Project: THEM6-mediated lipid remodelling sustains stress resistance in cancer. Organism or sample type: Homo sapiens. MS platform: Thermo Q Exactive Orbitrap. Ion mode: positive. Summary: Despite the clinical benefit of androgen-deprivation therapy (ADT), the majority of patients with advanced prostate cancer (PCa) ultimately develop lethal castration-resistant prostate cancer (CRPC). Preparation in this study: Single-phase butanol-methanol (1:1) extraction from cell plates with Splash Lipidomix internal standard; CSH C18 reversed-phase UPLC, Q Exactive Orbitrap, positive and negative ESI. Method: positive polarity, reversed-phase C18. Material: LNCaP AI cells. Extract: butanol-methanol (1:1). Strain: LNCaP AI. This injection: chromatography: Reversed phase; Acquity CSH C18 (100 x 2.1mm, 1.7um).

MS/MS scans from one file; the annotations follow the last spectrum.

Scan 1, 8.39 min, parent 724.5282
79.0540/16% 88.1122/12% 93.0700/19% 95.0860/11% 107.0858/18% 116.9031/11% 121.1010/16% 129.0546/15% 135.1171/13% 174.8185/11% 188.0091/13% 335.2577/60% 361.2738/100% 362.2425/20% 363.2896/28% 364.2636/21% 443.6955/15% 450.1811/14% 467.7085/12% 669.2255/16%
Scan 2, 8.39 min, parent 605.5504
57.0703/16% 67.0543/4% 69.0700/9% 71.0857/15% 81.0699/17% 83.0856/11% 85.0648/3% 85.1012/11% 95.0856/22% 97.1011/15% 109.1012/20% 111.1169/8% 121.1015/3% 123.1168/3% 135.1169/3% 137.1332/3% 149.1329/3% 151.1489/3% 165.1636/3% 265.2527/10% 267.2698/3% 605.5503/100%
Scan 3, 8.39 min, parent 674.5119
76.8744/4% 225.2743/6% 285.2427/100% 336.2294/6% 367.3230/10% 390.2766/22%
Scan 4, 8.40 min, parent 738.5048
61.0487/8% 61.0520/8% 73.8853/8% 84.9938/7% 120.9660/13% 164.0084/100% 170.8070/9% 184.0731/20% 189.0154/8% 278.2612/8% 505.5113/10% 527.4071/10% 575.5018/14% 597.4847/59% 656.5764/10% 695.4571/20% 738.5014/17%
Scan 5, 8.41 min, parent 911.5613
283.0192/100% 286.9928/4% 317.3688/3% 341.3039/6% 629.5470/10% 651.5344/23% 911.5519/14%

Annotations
1 (724.5282): Assigned ions: 363.2896 C23H39O3+, 361.2738 C23H37O3+, 335.2577 C21H35O3+. C41H75NO7P+; most likely C41H74NO7P as [M+H]+. No structure assigned. Class: Glycerophospholipids. Estimated probability 0.93.
2 (605.5504): Fragment formulas: 109.1012 C8H13+, 95.0856 C7H11+, 81.0699 C6H9+. Ion formula C39H73O4+; adduct and structure open. Estimated probability 1.00.
3 (674.5119): Fragments: 390.2766 C20H41NO4P+, 285.2427 C17H33O3+. C37H73NO7P+; most likely C37H72NO7P as [M+H]+. No structure assigned. Estimated probability 0.99.
4 (738.5048): Ion formula C39H74NNaO8P+; adduct and structure open. Class: Glycerophospholipids. Estimated probability 0.95.
5 (911.5613): [M+Na]+ of PI 38:3, C47H85O13P.
